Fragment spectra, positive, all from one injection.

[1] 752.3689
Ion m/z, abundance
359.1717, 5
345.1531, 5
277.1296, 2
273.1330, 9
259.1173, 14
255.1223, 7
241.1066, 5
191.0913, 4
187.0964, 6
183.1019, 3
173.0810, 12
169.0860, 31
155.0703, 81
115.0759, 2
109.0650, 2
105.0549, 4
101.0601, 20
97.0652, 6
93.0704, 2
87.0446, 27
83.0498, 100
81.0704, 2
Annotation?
C34H58NO17+; most likely C34H54O17 as [M+NH4]+. No structure assigned. Confidence 0.94. Eluted at 584 s.
Possible structures for C34H54O17 [M+NH4]+ (probability): CCOC(=O)CC(C)OC(=O)CC(C)OC(=O)CC(C)OC(=O)CC(C)OC(=O)CC(C)OC(=O)CC(C)OC(=O)CC(C)OC(=O)CC(C)O (in silico), p=0.10 | not listed, p=0.90
Peaks: 83.0498 C5H7O+ | 87.0446 C4H7O2+ | 97.0652 C6H9O+ | 101.0601 C5H9O2+ | 105.0549 C4H9O3+ | 155.0703 C8H11O3+ | 169.0860 C9H13O3+ | 173.0810 C8H13O4+ | 187.0964 C9H15O4+ | 191.0913 C8H15O5+ | 241.1066 C12H17O5+ | 255.1223 C13H19O5+ | 259.1173 C12H19O6+ | 273.1330 C13H21O6+ | 359.1717 C17H27O8+

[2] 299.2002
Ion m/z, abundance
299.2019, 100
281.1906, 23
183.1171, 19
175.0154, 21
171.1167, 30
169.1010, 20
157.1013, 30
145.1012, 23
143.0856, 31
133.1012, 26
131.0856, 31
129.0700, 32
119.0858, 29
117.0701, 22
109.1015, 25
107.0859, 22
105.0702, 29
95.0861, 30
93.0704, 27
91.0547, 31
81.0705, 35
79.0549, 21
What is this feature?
The ion is C20H27O2+. Confidence 1.00. Eluted at 587 s.
Peaks: 79.0549 C6H7+ | 81.0705 C6H9+ | 91.0547 C7H7+ | 93.0704 C7H9+ | 95.0861 C7H11+ | 105.0702 C8H9+ (C12H18O2 lost) | 107.0859 C8H11+ (C12H16O2 lost) | 109.1015 C8H13+ (C12H14O2 lost) | 117.0701 C9H9+ (C11H18O2 lost) | 119.0858 C9H11+ (C11H16O2 lost) | 129.0700 C10H9+ (C10H18O2 lost) | 143.0856 C11H11+ (C9H16O2 lost) | 157.1013 C12H13+ (C8H14O2 lost) | 169.1010 C13H13+ (C7H14O2 lost) | 171.1167 C13H15+ (C7H12O2 lost) | 183.1171 C14H15+ (C6H12O2 lost) | 281.1906 C20H25O+ (H2O lost) | 299.2019 C20H27O2+ (precursor)

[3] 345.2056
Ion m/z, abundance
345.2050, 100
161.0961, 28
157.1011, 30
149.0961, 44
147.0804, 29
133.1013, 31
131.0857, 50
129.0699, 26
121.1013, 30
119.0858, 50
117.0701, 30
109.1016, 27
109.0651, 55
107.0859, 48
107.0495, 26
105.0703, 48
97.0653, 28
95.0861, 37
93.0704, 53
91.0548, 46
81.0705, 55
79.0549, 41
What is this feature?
The ion is C21H29O4+. Confidence 1.00. Eluted at 589 s.
Peaks: 79.0549 C6H7+ | 81.0705 C6H9+ | 91.0548 C7H7+ | 93.0704 C7H9+ | 95.0861 C7H11+ | 97.0653 C6H9O+ | 105.0703 C8H9+ | 107.0495 C7H7O+ | 107.0859 C8H11+ | 109.0651 C7H9O+ | 109.1016 C8H13+ | 117.0701 C9H9+ | 119.0858 C9H11+ | 121.1013 C9H13+ | 129.0699 C10H9+ | 147.0804 C10H11O+ (C11H18O3 lost) | 149.0961 C10H13O+ (C11H16O3 lost) | 157.1011 C12H13+ (C9H16O4 lost) | 161.0961 C11H13O+ (C10H16O3 lost) | 345.2050 C21H29O4+ (precursor)

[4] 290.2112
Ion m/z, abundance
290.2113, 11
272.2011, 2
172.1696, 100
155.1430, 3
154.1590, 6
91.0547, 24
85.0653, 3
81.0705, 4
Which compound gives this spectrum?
C18H28NO2+; most likely C18H27NO2 as [M+H]+. No structure assigned. Confidence 0.97. Eluted at 590 s.
Peaks: 91.0547 C7H7+ (C11H21NO2 lost) | 154.1590 C10H20N+ (C8H8O2 lost) | 172.1696 C10H22NO+ (C8H6O lost) | 290.2113 C18H28NO2+ (precursor)

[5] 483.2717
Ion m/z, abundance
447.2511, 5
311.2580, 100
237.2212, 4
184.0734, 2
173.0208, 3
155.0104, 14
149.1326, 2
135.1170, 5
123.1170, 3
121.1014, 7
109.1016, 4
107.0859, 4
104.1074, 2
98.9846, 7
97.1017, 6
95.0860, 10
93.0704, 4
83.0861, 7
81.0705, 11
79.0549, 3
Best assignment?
C22H44O9P+; most likely C22H43O9P as [M+H]+. No structure assigned. Confidence 0.98. Eluted at 591 s.
Peaks: 81.0705 C6H9+ | 83.0861 C6H11+ | 93.0704 C7H9+ | 95.0860 C7H11+ | 97.1017 C7H13+ | 98.9846 H4O4P+ | 107.0859 C8H11+ | 109.1016 C8H13+ | 121.1014 C9H13+ | 135.1170 C10H15+ | 155.0104 C3H8O5P+ | 311.2580 C19H35O3+ (C3H9O6P lost) | 447.2511 C22H40O7P+ (2 H2O lost)

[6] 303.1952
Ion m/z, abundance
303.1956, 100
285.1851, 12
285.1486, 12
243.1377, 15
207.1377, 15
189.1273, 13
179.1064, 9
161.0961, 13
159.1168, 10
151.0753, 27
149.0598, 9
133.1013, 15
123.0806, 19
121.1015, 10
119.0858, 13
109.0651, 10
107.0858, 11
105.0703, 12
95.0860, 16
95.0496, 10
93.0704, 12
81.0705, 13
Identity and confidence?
The ion is C19H27O3+. Confidence 1.00. Eluted at 591 s.
Peaks: 81.0705 C6H9+ | 93.0704 C7H9+ | 95.0496 C6H7O+ | 95.0860 C7H11+ | 105.0703 C8H9+ (C11H18O3 lost) | 107.0858 C8H11+ (C11H16O3 lost) | 109.0651 C7H9O+ (C12H18O2 lost) | 119.0858 C9H11+ (C10H16O3 lost) | 121.1015 C9H13+ (C10H14O3 lost) | 123.0806 C8H11O+ (C11H16O2 lost) | 149.0598 C9H9O2+ (C10H18O lost) | 151.0753 C9H11O2+ (C10H16O lost) | 159.1168 C12H15+ (C7H12O3 lost) | 161.0961 C11H13O+ (C8H14O2 lost) | 179.1064 C11H15O2+ (C8H12O lost) | 189.1273 C13H17O+ (C6H10O2 lost) | 207.1377 C13H19O2+ (C6H8O lost) | 243.1377 C16H19O2+ (C3H8O lost) | 285.1851 C19H25O2+ (H2O lost) | 303.1956 C19H27O3+ (precursor)

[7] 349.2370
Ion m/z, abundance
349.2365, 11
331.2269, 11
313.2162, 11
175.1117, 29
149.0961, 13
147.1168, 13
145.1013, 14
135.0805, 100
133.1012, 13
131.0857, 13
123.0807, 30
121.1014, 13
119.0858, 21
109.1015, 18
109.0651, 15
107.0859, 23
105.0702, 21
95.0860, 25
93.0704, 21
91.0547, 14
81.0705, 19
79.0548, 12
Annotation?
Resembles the [M+H]+ spectrum of terpestacin (CC1=CCC2(C)C(=O)C(=O)C(=C(C)CO)C2CCC(C)C(O)CCC(C)=CCC1, m/z 403.2843); the precursor differs by -C4H6. Formula C21H32O4, [M+H]+. Treat the relationship as a lead only. Eluted at 592 s.
Peaks: 79.0548 C6H7+ | 81.0705 C6H9+ | 91.0547 C7H7+ | 93.0704 C7H9+ | 95.0860 C7H11+ | 105.0702 C8H9+ | 107.0859 C8H11+ | 109.1015 C8H13+ | 119.0858 C9H11+ | 121.1014 C9H13+ | 123.0807 C8H11O+ | 135.0805 C9H11O+ | 147.1168 C11H15+ | 149.0961 C10H13O+ | 175.1117 C12H15O+ (C9H18O3 lost) | 313.2162 C21H29O2+ (2 H2O lost) | 331.2269 C21H31O3+ (H2O lost) | 349.2365 C21H33O4+ (precursor)

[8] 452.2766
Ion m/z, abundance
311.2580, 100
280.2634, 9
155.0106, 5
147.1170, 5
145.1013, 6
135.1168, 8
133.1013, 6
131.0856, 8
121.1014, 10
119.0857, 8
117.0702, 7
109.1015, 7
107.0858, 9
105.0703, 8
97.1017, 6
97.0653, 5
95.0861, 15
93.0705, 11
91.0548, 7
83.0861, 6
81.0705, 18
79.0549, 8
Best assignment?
LPE 16:1, C21H42NO7P, [M+H]+; lysophosphatidylethanolamine by its class-specific fragments. Eluted at 593 s.
Peaks: 79.0549 C6H7+ | 81.0705 C6H9+ | 83.0861 C6H11+ | 91.0548 C7H7+ | 93.0705 C7H9+ | 95.0861 C7H11+ | 97.0653 C6H9O+ | 97.1017 C7H13+ | 105.0703 C8H9+ | 107.0858 C8H11+ | 109.1015 C8H13+ | 117.0702 C9H9+ | 119.0857 C9H11+ | 121.1014 C9H13+ | 135.1168 C10H15+ | 147.1170 C11H15+ | 155.0106 C3H8O5P+ | 280.2634 C18H34NO+ (C3H9O6P lost) | 311.2580 C19H35O3+ (C2H8NO4P lost)

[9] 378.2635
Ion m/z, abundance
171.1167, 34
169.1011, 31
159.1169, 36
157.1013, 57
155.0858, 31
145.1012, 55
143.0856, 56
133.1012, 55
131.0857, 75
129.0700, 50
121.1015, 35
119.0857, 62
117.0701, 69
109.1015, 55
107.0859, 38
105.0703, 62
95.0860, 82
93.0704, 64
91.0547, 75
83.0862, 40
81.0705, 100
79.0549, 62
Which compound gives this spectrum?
The ion is C22H36NO4+. Confidence 1.00. Eluted at 594 s.
Peaks: 79.0549 C6H7+ | 81.0705 C6H9+ | 83.0862 C6H11+ | 91.0547 C7H7+ | 93.0704 C7H9+ | 95.0860 C7H11+ | 105.0703 C8H9+ | 107.0859 C8H11+ | 109.1015 C8H13+ | 117.0701 C9H9+ | 119.0857 C9H11+ | 121.1015 C9H13+ | 129.0700 C10H9+ | 143.0856 C11H11+ | 155.0858 C12H11+ | 157.1013 C12H13+ | 159.1169 C12H15+ | 169.1011 C13H13+ | 171.1167 C13H15+

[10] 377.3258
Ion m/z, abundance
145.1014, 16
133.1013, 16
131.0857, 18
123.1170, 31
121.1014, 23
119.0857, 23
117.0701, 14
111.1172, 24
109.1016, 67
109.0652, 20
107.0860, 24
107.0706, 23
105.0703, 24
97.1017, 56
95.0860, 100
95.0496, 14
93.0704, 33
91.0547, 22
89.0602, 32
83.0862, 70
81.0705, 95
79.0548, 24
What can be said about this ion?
C21H45O5+; most likely C21H44O5 as [M+H]+. No structure assigned. Confidence 0.82. Eluted at 594 s.
Peaks: 79.0548 C6H7+ | 81.0705 C6H9+ | 83.0862 C6H11+ | 91.0547 C7H7+ | 93.0704 C7H9+ | 95.0496 C6H7O+ | 95.0860 C7H11+ | 97.1017 C7H13+ | 105.0703 C8H9+ | 107.0706 C4H11O3+ | 107.0860 C8H11+ | 109.0652 C7H9O+ | 109.1016 C8H13+ | 111.1172 C8H15+ | 117.0701 C9H9+ | 119.0857 C9H11+ | 121.1014 C9H13+ | 123.1170 C9H15+

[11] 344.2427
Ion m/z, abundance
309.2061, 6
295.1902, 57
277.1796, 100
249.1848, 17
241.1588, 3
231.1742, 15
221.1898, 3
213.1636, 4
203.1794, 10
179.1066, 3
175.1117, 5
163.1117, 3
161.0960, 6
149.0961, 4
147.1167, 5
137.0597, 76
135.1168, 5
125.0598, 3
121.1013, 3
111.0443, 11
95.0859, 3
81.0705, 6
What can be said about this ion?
The ion is C18H34NO5+. Confidence 1.00. Eluted at 596 s.
Peaks: 81.0705 C6H9+ | 111.0443 C6H7O2+ | 135.1168 C10H15+ | 137.0597 C8H9O2+ | 147.1167 C11H15+ (C7H19NO5 lost) | 161.0960 C11H13O+ (C7H21NO4 lost) | 175.1117 C12H15O+ (C6H19NO4 lost) | 203.1794 C15H23+ (C3H11NO5 lost) | 213.1636 C16H21+ (C2H13NO5 lost) | 231.1742 C16H23O+ (C2H11NO4 lost) | 249.1848 C16H25O2+ (C2H9NO3 lost) | 277.1796 C17H25O3+ (CH9NO2 lost) | 295.1902 C17H27O4+ (CH7NO lost) | 309.2061 C18H29O4+ (H2O + NH3 lost)

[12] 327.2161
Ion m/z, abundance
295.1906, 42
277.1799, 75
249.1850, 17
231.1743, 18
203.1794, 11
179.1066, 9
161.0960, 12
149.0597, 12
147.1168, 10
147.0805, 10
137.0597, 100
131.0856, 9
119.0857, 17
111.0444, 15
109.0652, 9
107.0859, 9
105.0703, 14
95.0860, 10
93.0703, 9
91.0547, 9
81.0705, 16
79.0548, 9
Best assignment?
The ion is C18H31O5+. Confidence 0.98. Eluted at 597 s.
Peaks: 79.0548 C6H7+ | 81.0705 C6H9+ | 91.0547 C7H7+ | 93.0703 C7H9+ | 95.0860 C7H11+ | 105.0703 C8H9+ | 107.0859 C8H11+ | 109.0652 C7H9O+ | 111.0444 C6H7O2+ | 119.0857 C9H11+ | 137.0597 C8H9O2+ (C10H22O3 lost) | 147.0805 C10H11O+ (C8H20O4 lost) | 147.1168 C11H15+ (C7H16O5 lost) | 149.0597 C9H9O2+ (C9H22O3 lost) | 161.0960 C11H13O+ (C7H18O4 lost) | 179.1066 C11H15O2+ (C7H16O3 lost) | 203.1794 C15H23+ (C3H8O5 lost) | 231.1743 C16H23O+ (C2H8O4 lost) | 249.1850 C16H25O2+ (C2H6O3 lost) | 277.1799 C17H25O3+ (CH6O2 lost) | 295.1906 C17H27O4+ (CH4O lost)

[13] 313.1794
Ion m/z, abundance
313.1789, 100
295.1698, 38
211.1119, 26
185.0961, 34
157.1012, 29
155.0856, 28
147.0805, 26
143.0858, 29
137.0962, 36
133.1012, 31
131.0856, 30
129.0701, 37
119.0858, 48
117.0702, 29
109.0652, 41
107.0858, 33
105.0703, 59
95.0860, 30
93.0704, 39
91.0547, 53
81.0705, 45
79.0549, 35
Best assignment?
Level 3: related to the [M+H]+ ion of Gestoden, C#CC1(O)C=CC2C3CC=C4CC(=O)CCC4C3CCC21CC, with +O -CH2 (+1.9793 Da). So [M+H]+ of C20H24O3. Treat the relationship as a lead only. Eluted at 598 s.
Peaks: 79.0549 C6H7+ | 81.0705 C6H9+ | 91.0547 C7H7+ | 93.0704 C7H9+ | 95.0860 C7H11+ | 105.0703 C8H9+ | 107.0858 C8H11+ | 109.0652 C7H9O+ | 117.0702 C9H9+ (C11H16O3 lost) | 119.0858 C9H11+ (C11H14O3 lost) | 129.0701 C10H9+ (C10H16O3 lost) | 143.0858 C11H11+ (C9H14O3 lost) | 147.0805 C10H11O+ (C10H14O2 lost) | 155.0856 C12H11+ (C8H14O3 lost) | 157.1012 C12H13+ (C8H12O3 lost) | 185.0961 C13H13O+ (C7H12O2 lost) | 295.1698 C20H23O2+ (H2O lost) | 313.1789 C20H25O3+ (precursor)

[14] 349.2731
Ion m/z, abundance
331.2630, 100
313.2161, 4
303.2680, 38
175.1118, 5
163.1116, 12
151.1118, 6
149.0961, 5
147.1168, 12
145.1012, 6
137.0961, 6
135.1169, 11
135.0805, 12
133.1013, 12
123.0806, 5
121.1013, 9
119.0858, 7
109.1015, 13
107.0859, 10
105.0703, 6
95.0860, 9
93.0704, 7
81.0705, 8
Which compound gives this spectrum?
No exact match. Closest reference: FA 18:2;O3 ([M+H-2H2O]+ 293.2111), shifted by +56.0626 (+C4H8). Ion formula C22H37O3+. Most simply C4H8 more (longer chain), position undetermined. The scaffold is a hypothesis. Eluted at 601 s.
Peaks: 81.0705 C6H9+ | 93.0704 C7H9+ | 95.0860 C7H11+ | 105.0703 C8H9+ | 107.0859 C8H11+ | 109.1015 C8H13+ | 119.0858 C9H11+ | 121.1013 C9H13+ | 123.0806 C8H11O+ | 135.0805 C9H11O+ | 135.1169 C10H15+ | 137.0961 C9H13O+ | 147.1168 C11H15+ | 149.0961 C10H13O+ | 151.1118 C10H15O+ (C12H22O2 lost) | 163.1116 C11H15O+ (C11H22O2 lost) | 303.2680 C21H35O+ (CH2O2 lost) | 331.2630 C22H35O2+ (H2O lost)

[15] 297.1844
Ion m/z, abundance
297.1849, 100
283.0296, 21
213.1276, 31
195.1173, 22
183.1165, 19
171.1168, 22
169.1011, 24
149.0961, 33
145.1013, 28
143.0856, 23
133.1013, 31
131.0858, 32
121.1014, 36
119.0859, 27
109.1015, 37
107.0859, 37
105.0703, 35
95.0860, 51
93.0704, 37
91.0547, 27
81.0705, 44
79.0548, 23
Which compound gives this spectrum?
The ion is C20H25O2+. Confidence 1.00. Eluted at 601 s.
Peaks: 79.0548 C6H7+ | 81.0705 C6H9+ | 91.0547 C7H7+ | 93.0704 C7H9+ | 95.0860 C7H11+ | 105.0703 C8H9+ (C12H16O2 lost) | 107.0859 C8H11+ (C12H14O2 lost) | 109.1015 C8H13+ (C12H12O2 lost) | 119.0859 C9H11+ (C11H14O2 lost) | 121.1014 C9H13+ (C11H12O2 lost) | 143.0856 C11H11+ (C9H14O2 lost) | 149.0961 C10H13O+ (C10H12O lost) | 169.1011 C13H13+ (C7H12O2 lost) | 171.1168 C13H15+ (C7H10O2 lost) | 183.1165 C14H15+ (C6H10O2 lost) | 195.1173 C15H15+ (C5H10O2 lost) | 213.1276 C15H17O+ (C5H8O lost) | 297.1849 C20H25O2+ (precursor)

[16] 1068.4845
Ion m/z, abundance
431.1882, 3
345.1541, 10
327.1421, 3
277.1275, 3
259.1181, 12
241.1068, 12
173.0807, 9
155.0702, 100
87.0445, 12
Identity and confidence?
C48H78NO25+; most likely C48H74O25 as [M+NH4]+. No structure assigned. Confidence 0.90. Eluted at 602 s.
Possible structures for C48H74O25 [M+NH4]+ (probability): CC(O)CC(=O)OC(C)CC(=O)OC(C)CC(=O)OC(C)CC(=O)OC(C)CC(=O)OC(C)CC(=O)OC(C)CC(=O)OC(C)CC(=O)OC(C)CC(=O)OC(C)CC(=O)OC(C)CC(=O)OC(C)CC(=O)O (in silico), p=0.21 | not listed, p=0.79
Peaks: 87.0445 C4H7O2+ | 155.0702 C8H11O3+ | 173.0807 C8H13O4+ | 241.1068 C12H17O5+ | 259.1181 C12H19O6+ | 345.1541 C16H25O8+

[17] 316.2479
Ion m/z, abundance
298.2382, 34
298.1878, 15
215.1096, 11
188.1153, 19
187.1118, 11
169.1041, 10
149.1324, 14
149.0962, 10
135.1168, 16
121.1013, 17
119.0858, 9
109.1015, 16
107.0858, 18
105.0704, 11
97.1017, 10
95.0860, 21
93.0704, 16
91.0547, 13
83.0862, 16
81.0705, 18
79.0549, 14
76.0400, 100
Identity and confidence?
The ion is C17H34NO4+. Confidence 1.00. Eluted at 604 s.
Peaks: 76.0400 C2H6NO2+ | 79.0549 C6H7+ | 81.0705 C6H9+ | 83.0862 C6H11+ | 91.0547 C7H7+ | 93.0704 C7H9+ | 95.0860 C7H11+ | 97.1017 C7H13+ | 105.0704 C8H9+ | 107.0858 C8H11+ | 109.1015 C8H13+ | 119.0858 C9H11+ (C8H23NO4 lost) | 121.1013 C9H13+ (C8H21NO4 lost) | 135.1168 C10H15+ (C7H19NO4 lost) | 149.0962 C10H13O+ (C7H21NO3 lost) | 149.1324 C11H17+ (C6H17NO4 lost) | 298.2382 C17H32NO3+ (H2O lost)

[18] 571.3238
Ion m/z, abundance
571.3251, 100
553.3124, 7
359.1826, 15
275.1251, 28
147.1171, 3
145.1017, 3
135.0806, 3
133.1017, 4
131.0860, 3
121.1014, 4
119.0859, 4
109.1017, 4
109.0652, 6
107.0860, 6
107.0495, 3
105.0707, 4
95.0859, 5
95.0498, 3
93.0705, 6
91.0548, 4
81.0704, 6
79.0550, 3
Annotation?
C31H48NaO8+; most likely C31H48O8 as [M+Na]+. No structure assigned. Confidence 0.98. Eluted at 604 s.
Peaks: 79.0550 C6H7+ | 81.0704 C6H9+ | 91.0548 C7H7+ | 93.0705 C7H9+ | 95.0498 C6H7O+ | 95.0859 C7H11+ | 105.0707 C8H9+ | 107.0495 C7H7O+ | 107.0860 C8H11+ | 109.0652 C7H9O+ | 109.1017 C8H13+ | 119.0859 C9H11+ | 121.1014 C9H13+ | 135.0806 C9H11O+ | 147.1171 C11H15+ | 275.1251 C14H20NaO4+ | 359.1826 C19H28NaO5+ | 553.3124 C31H46NaO7+ (H2O lost) | 571.3251 C31H48NaO8+ (precursor)

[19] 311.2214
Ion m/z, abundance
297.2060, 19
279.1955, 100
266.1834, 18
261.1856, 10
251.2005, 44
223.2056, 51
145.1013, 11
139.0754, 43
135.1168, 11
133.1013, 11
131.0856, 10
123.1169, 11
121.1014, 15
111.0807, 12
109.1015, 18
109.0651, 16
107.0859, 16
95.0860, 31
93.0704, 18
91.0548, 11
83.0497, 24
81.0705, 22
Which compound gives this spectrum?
The ion is C18H31O4+. Confidence 0.99. Eluted at 605 s.
Peaks: 81.0705 C6H9+ | 83.0497 C5H7O+ | 91.0548 C7H7+ | 93.0704 C7H9+ | 95.0860 C7H11+ | 107.0859 C8H11+ | 109.0651 C7H9O+ | 109.1015 C8H13+ | 111.0807 C7H11O+ | 121.1014 C9H13+ (C9H18O4 lost) | 123.1169 C9H15+ (C9H16O4 lost) | 135.1168 C10H15+ (C8H16O4 lost) | 139.0754 C8H11O2+ (C10H20O2 lost) | 223.2056 C15H27O+ (C3H4O3 lost) | 251.2005 C16H27O2+ (C2H4O2 lost) | 261.1856 C17H25O2+ (CH6O2 lost) | 279.1955 C17H27O3+ (CH4O lost) | 297.2060 C17H29O4+ (CH2 lost)

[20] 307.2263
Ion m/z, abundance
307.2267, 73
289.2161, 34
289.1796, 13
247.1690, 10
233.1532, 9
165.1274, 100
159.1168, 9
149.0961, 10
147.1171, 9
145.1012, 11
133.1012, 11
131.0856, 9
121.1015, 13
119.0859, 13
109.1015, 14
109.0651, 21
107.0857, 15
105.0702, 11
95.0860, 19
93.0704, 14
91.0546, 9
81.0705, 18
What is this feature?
The ion is C19H31O3+. Confidence 1.00. Eluted at 606 s.
Possible structures for C19H30O3 [M+H]+ (probability): 9-(3-methyl-5-pentylfuran-2-yl)non-8-enoic acid, CCCCCc1cc(C)c(C=CCCCCCCC(=O)O)o1, p=0.17 | not listed, p=0.83
Peaks: 81.0705 C6H9+ | 91.0546 C7H7+ | 93.0704 C7H9+ | 95.0860 C7H11+ | 105.0702 C8H9+ | 107.0857 C8H11+ | 109.0651 C7H9O+ (C12H22O2 lost) | 109.1015 C8H13+ (C11H18O3 lost) | 119.0859 C9H11+ (C10H20O3 lost) | 121.1015 C9H13+ (C10H18O3 lost) | 147.1171 C11H15+ (C8H16O3 lost) | 149.0961 C10H13O+ (C9H18O2 lost) | 159.1168 C12H15+ (C7H16O3 lost) | 165.1274 C11H17O+ (C8H14O2 lost) | 233.1532 C15H21O2+ (C4H10O lost) | 247.1690 C16H23O2+ (C3H8O lost) | 289.2161 C19H29O2+ (H2O lost) | 307.2267 C19H31O3+ (precursor)

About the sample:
Source given for the study: environmental samples
Mass spectrometer: Q Exactive
Run details: method: IODA acquisition, positive mode; material: seawater dissolved organic matter
Study: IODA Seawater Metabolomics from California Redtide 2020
